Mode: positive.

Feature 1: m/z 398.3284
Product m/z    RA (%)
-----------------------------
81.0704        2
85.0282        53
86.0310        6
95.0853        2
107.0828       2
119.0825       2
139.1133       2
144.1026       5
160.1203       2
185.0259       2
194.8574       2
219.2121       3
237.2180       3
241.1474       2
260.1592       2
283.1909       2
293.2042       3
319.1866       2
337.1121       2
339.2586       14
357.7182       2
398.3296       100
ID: Ion formula C23H44NO4+; adduct and structure open. Retention 299 s.
Fragment ions: m/z 398.3296 precursor | m/z 219.2121 C16H27+ | m/z 144.1026 C7H14NO2+ | m/z 139.1133 C9H15O+ | m/z 85.0282 C4H5O2+

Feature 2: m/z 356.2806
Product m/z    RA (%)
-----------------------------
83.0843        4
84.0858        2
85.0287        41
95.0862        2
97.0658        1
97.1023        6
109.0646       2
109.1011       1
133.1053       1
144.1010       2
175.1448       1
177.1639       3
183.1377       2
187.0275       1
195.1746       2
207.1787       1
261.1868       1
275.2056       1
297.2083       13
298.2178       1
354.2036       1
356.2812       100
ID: acylcarnitine; CAR 13:1; C20H37NO4; [M+H]+. Retention 250 s.
Fragment ions: m/z 356.2812 precursor | m/z 297.2083 C17H29O4+ (loss of C3H9N) | m/z 195.1746 C13H23O+ | m/z 177.1639 C13H21+ | m/z 97.1023 C7H13+ | m/z 85.0287 C4H5O2+

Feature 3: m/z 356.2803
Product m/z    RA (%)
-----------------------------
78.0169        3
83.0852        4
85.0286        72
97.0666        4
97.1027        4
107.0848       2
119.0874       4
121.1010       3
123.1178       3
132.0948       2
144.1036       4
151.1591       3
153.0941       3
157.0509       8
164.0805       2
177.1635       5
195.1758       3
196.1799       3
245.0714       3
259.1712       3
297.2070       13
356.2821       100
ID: [M+H]+ of CAR 13:1, C20H37NO4 (rule-based lipid annotation). Retention 249 s.
Fragment ions: m/z 356.2821 precursor | m/z 297.2070 C17H29O4+ (loss of C3H9N) | m/z 195.1758 C13H23O+ | m/z 157.0509 C7H9O4+ | m/z 123.1178 C9H15+ | m/z 121.1010 C9H13+ | m/z 85.0286 C4H5O2+ | m/z 83.0852 C6H11+

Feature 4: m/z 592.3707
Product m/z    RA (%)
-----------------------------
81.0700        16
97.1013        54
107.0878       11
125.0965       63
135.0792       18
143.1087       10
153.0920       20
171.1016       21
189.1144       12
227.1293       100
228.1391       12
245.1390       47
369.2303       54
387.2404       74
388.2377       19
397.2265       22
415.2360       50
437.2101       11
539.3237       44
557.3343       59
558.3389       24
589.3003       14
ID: Ion C29H54NO11+, likely [M+NH4]+ of C29H50O11; structure open. Retention 266 s.
Fragment ions: m/z 557.3343 C29H49O10+ (loss of H2O + NH3) | m/z 539.3237 C29H47O9+ (loss of 2 H2O + NH3) | m/z 415.2360 C21H35O8+ | m/z 387.2404 C20H35O7+ | m/z 369.2303 C20H33O6+ | m/z 245.1390 C12H21O5+ | m/z 228.1391 C15H18NO+ | m/z 227.1293 C12H19O4+ | m/z 171.1016 C9H15O3+ | m/z 153.0920 C9H13O2+ | m/z 125.0965 C8H13O+ | m/z 97.1013 C7H13+ | m/z 81.0700 C6H9+

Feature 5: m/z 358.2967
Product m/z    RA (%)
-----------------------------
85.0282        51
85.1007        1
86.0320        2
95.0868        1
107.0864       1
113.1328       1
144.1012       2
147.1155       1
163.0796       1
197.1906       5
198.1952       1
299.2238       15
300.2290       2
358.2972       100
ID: [M+H]+ of CAR 13:0, C20H39NO4 (rule-based lipid annotation). Retention 263 s.
Fragment ions: m/z 358.2972 precursor | m/z 299.2238 C17H31O4+ (loss of C3H9N) | m/z 197.1906 C13H25O+ | m/z 85.0282 C4H5O2+

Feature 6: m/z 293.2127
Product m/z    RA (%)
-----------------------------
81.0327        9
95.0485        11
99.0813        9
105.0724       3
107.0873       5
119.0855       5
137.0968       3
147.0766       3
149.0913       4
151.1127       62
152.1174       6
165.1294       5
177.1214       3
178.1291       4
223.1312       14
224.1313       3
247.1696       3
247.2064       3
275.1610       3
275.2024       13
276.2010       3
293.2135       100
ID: Ion formula C18H29O3+; adduct and structure open. Retention 297 s.
Candidates for C18H28O3 [M+H]+, with the chance of each: Mueggelone, CCC=CCC1OC1C=CC1CCCCCCCC(=O)O1, p=14% | O=C(O)C1(CC2CCC3(CCCCC3)O2)CC2CCC1C2, p=4% | something else, p=82%
Fragment ions: m/z 293.2135 precursor | m/z 275.2024 C18H27O2+ (loss of H2O) | m/z 247.2064 C17H27O+ (loss of CH2O2) | m/z 247.1696 C16H23O2+ (loss of C2H6O) | m/z 151.1127 C10H15O+ | m/z 137.0968 C9H13O+ | m/z 119.0855 C9H11+ | m/z 99.0813 C6H11O+

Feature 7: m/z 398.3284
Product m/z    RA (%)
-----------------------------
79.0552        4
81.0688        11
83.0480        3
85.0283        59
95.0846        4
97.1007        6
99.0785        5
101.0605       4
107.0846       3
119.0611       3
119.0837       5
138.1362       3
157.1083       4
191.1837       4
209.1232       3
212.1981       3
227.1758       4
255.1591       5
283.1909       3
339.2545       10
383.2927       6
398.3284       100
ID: Ion formula C23H44NO4+; adduct and structure open. Retention 298 s.
Fragment ions: m/z 398.3284 precursor | m/z 339.2545 C20H35O4+ (loss of C3H9N) | m/z 283.1909 C16H27O4+ | m/z 255.1591 C14H23O4+ | m/z 101.0605 C5H9O2+ | m/z 97.1007 C7H13+ | m/z 85.0283 C4H5O2+ | m/z 79.0552 C6H7+

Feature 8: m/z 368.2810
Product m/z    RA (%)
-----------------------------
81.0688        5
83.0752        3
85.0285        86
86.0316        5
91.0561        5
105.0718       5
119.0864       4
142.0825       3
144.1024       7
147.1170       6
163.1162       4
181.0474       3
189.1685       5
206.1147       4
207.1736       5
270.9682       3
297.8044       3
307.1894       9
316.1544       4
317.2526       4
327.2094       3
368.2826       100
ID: Ion formula C21H38NO4+; adduct and structure open. Retention 250 s.
Fragment ions: m/z 368.2826 precursor | m/z 147.1170 C11H15+ | m/z 144.1024 C7H14NO2+ | m/z 119.0864 C9H11+ | m/z 85.0285 C4H5O2+

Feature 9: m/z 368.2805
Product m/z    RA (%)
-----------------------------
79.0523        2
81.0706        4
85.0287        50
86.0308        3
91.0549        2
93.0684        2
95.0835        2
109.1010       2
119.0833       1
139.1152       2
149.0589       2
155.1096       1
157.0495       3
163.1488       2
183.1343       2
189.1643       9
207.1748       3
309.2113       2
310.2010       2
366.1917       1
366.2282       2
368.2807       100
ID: Ion formula C21H38NO4+; adduct and structure open. Retention 249 s.
Fragment ions: m/z 368.2807 precursor | m/z 207.1748 C14H23O+ | m/z 189.1643 C14H21+ | m/z 157.0495 C7H9O4+ | m/z 85.0287 C4H5O2+ | m/z 81.0706 C6H9+

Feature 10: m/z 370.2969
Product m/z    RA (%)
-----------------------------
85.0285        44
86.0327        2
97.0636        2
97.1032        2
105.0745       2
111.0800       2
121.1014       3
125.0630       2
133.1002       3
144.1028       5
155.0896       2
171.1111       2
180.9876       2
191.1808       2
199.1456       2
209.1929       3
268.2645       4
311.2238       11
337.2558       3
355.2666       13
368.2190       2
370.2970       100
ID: Fragments are those of a acylcarnitine. Mass fits CAR 14:1, C21H39NO4, as [M+H]+. Retention 269 s.
Fragment ions: m/z 370.2970 precursor | m/z 311.2238 C18H31O4+ (loss of C3H9N) | m/z 268.2645 C17H34NO+ | m/z 191.1808 C14H23+ | m/z 144.1028 C7H14NO2+ | m/z 121.1014 C9H13+ | m/z 111.0800 C7H11O+ | m/z 85.0285 C4H5O2+

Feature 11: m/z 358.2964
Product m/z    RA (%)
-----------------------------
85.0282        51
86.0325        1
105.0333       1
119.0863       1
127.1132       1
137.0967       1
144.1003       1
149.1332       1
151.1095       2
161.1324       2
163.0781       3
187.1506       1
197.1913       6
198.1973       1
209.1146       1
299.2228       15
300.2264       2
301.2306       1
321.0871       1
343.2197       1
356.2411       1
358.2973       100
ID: Ion formula C20H40NO4+; adduct and structure open. Retention 264 s.
Fragment ions: m/z 358.2973 precursor | m/z 299.2228 C17H31O4+ (loss of C3H9N) | m/z 197.1913 C13H25O+ | m/z 161.1324 C12H17+ | m/z 85.0282 C4H5O2+

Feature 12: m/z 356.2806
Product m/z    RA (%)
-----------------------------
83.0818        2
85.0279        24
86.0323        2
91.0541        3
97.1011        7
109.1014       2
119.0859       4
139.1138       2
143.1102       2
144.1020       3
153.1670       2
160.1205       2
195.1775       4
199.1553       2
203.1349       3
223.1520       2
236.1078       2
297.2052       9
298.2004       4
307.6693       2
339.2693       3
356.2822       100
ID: acylcarnitine; CAR 13:1; C20H37NO4; [M+H]+. The chain is known only by its carbons and double bonds. Retention 251 s.
Fragment ions: m/z 144.1020 C7H14NO2+ | m/z 119.0859 C9H11+ | m/z 109.1014 C8H13+ | m/z 97.1011 C7H13+ | m/z 91.0541 C7H7+ | m/z 85.0279 C4H5O2+

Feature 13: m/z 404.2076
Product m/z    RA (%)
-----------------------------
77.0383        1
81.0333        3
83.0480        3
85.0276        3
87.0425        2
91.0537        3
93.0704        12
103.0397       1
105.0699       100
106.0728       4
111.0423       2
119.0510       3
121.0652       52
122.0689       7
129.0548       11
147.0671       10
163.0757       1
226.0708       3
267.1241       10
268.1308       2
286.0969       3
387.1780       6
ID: Ion C22H30NO6+, likely [M+NH4]+ of C22H26O6; structure open. Retention 244 s.
Candidates for C22H26O6 [M+NH4]+, with the chance of each: Cc1ccc(C2OC3COC(c4ccc(C)cc4)OC3C(C(O)CO)O2)cc1, p=47% | Cc1ccc(C2OCC(C(O)C(O)C3COC(c4ccc(C)cc4)O3)O2)cc1, p=9% | Cc1ccccc1C1OC2COC(c3ccccc3C)OC2C(C(O)CO)O1, p=4% | Cc1ccc(C2OCC(C3OC(c4ccc(C)cc4)OC3C(O)CO)O2)cc1, p=3% | something else, p=37%
Fragment ions: m/z 267.1241 C14H19O5+ | m/z 129.0548 C6H9O3+ | m/z 121.0652 C8H9O+ | m/z 105.0699 C8H9+ | m/z 93.0704 C7H9+

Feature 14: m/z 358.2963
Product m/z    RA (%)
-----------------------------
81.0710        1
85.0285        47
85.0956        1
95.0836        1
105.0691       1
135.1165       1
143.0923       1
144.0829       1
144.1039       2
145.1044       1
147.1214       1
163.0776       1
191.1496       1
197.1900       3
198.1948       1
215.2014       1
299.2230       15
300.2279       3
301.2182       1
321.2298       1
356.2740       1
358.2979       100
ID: Fragments are those of a acylcarnitine. Mass fits CAR 13:0, C20H39NO4, as [M+H]+. Retention 262 s.
Fragment ions: m/z 358.2979 precursor | m/z 299.2230 C17H31O4+ (loss of C3H9N) | m/z 197.1900 C13H25O+ | m/z 85.0285 C4H5O2+

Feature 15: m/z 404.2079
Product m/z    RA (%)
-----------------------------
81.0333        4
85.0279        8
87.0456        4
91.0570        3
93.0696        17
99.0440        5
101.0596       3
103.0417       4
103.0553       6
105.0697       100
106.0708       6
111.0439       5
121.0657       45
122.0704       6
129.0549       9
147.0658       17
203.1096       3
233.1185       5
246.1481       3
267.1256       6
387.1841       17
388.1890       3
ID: Ion C22H30NO6+, likely [M+NH4]+ of C22H26O6; structure open. Retention 246 s.
Candidates for C22H26O6 [M+NH4]+, with the chance of each: Cc1ccc(C2OC3COC(c4ccc(C)cc4)OC3C(C(O)CO)O2)cc1, p=46% | Cc1ccc(C2OCC(C(O)C(O)C3COC(c4ccc(C)cc4)O3)O2)cc1, p=8% | Cc1ccccc1C1OC2COC(c3ccccc3C)OC2C(C(O)CO)O1, p=5% | Cc1ccc(C2OCC(C3OC(c4ccc(C)cc4)OC3C(O)CO)O2)cc1, p=5% | something else, p=36%
Fragment ions: m/z 387.1841 C22H27O6+ (loss of NH3) | m/z 233.1185 C14H17O3+ | m/z 147.0658 C6H11O4+ | m/z 129.0549 C6H9O3+ | m/z 121.0657 C8H9O+ | m/z 111.0439 C6H7O2+ | m/z 105.0697 C8H9+ | m/z 103.0553 C8H7+ | m/z 99.0440 C5H7O2+ | m/z 93.0696 C7H9+ | m/z 85.0279 C4H5O2+

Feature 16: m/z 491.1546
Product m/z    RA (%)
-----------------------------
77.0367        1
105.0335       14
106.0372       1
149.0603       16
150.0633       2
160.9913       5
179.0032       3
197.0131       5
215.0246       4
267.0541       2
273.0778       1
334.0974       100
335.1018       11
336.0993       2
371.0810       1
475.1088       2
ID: No confident match or formula. Retention 287 s.

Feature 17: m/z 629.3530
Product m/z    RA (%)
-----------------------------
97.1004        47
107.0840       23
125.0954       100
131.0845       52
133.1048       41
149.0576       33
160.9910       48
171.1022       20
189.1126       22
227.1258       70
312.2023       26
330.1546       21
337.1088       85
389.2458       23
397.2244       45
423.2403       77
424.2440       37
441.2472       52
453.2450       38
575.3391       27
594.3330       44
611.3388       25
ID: Unassigned. Retention 290 s.

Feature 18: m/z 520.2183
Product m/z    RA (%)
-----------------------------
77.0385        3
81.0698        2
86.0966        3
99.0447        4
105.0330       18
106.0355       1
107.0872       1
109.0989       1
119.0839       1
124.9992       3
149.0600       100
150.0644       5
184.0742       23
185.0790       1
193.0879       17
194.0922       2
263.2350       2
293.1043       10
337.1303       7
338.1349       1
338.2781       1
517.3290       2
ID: Ion C26H34NO10+, likely [M+NH4]+ of C26H30O10; structure open. Class: Benzene and substituted derivatives. Retention 294 s.
Candidates for C26H30O10 [M+NH4]+, with the chance of each: O=C(CCC(=O)OCCOCCOC(=O)c1ccccc1)OCCOCCOC(=O)c1ccccc1 (in silico), p=23% | something else, p=77%
Fragment ions: m/z 337.1303 C17H21O7+ | m/z 293.1043 C15H17O6+ | m/z 184.0742 C9H12O4+• | m/z 149.0600 C9H9O2+ | m/z 105.0330 C7H5O+

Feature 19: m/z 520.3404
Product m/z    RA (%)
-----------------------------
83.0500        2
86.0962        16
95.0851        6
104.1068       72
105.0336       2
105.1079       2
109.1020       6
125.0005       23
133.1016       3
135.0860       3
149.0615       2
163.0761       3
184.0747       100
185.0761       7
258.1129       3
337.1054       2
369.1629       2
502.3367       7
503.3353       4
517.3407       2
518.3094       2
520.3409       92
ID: Lipid: LPC 18:2 (C26H50NO7P, [M+H]+). Retention 298 s.
Fragment ions: m/z 520.3409 precursor | m/z 184.0747 C5H15NO4P+ | m/z 125.0005 C2H6O4P+ | m/z 109.1020 C8H13+ | m/z 104.1068 C5H14NO+ | m/z 95.0851 C7H11+ | m/z 86.0962 C5H12N+

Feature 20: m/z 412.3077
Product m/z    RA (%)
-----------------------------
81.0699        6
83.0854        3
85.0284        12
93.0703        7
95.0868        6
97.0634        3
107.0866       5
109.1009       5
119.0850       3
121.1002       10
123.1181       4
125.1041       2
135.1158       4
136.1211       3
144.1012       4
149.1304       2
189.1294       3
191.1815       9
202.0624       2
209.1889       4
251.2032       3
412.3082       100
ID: Fragments are those of a acylcarnitine. Mass fits CAR 16:2;O, C23H41NO5, as [M+H]+. Retention 265 s.
Fragment ions: m/z 412.3082 precursor | m/z 123.1181 C9H15+ | m/z 109.1009 C8H13+ | m/z 107.0866 C8H11+ | m/z 95.0868 C7H11+ | m/z 93.0703 C7H9+ | m/z 85.0284 C4H5O2+ | m/z 83.0854 C6H11+ | m/z 81.0699 C6H9+

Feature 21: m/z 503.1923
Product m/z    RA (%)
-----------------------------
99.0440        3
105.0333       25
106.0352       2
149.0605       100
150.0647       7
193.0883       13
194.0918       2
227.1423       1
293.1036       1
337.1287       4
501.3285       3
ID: Ion C26H31O10+, likely [M+H]+ of C26H30O10; structure open. Retention 293 s.
Candidates for C26H30O10 [M+H]+, with the chance of each: O=C(CCC(=O)OCCOCCOC(=O)c1ccccc1)OCCOCCOC(=O)c1ccccc1 (in silico), p=22% | something else, p=78%
Fragment ions: m/z 149.0605 C9H9O2+ | m/z 105.0333 C7H5O+

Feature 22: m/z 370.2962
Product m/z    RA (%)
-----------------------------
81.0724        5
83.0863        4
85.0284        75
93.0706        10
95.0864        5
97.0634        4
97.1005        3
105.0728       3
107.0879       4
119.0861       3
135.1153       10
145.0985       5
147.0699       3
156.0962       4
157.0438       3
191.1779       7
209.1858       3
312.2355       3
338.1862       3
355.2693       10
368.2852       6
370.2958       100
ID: Ion formula C21H40NO4+; adduct and structure open. Retention 267 s.
Fragment ions: m/z 370.2958 precursor | m/z 95.0864 C7H11+ | m/z 93.0706 C7H9+ | m/z 85.0284 C4H5O2+ | m/z 83.0863 C6H11+

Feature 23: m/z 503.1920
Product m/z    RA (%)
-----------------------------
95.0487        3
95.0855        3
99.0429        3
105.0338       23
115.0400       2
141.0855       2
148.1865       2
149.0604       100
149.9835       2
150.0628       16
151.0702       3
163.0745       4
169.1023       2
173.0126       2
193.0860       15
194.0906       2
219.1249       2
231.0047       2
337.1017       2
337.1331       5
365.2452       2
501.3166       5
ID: Ion C26H31O10+, likely [M+H]+ of C26H30O10; structure open. Retention 295 s.
Candidates for C26H30O10 [M+H]+, with the chance of each: O=C(CCC(=O)OCCOCCOC(=O)c1ccccc1)OCCOCCOC(=O)c1ccccc1 (in silico), p=22% | something else, p=78%
Fragment ions: m/z 193.0860 C11H13O3+ | m/z 149.0604 C9H9O2+ | m/z 105.0338 C7H5O+

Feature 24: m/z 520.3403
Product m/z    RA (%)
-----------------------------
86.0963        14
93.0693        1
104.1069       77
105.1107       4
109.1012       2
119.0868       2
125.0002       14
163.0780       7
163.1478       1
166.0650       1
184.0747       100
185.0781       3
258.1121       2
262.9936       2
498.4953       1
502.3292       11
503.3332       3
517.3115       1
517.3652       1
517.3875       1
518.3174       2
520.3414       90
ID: LPC 18:2, C26H50NO7P, [M+H]+; lysophosphatidylcholine by its class-specific fragments. Retention 299 s.
Fragment ions: m/z 520.3414 precursor | m/z 502.3292 C26H49NO6P+ (loss of H2O) | m/z 184.0747 C5H15NO4P+ | m/z 125.0002 C2H6O4P+ | m/z 104.1069 C5H14NO+ | m/z 86.0963 C5H12N+

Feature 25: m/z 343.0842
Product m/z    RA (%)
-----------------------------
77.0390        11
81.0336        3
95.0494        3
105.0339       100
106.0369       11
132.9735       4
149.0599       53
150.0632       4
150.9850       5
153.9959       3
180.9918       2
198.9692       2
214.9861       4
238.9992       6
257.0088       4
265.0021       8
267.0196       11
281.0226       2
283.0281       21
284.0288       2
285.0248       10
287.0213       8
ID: No annotation. Retention 287 s.

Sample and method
Organism or sample type: Homo sapiens
Acquired on: maXis
Extract: ethanol extraction
Recent antibiotic use: Never
Clinical group: rotavirus vaccine responder
Material: stool
Dataset: CMI - UVA Fecal Metabolomics 10.11.2018
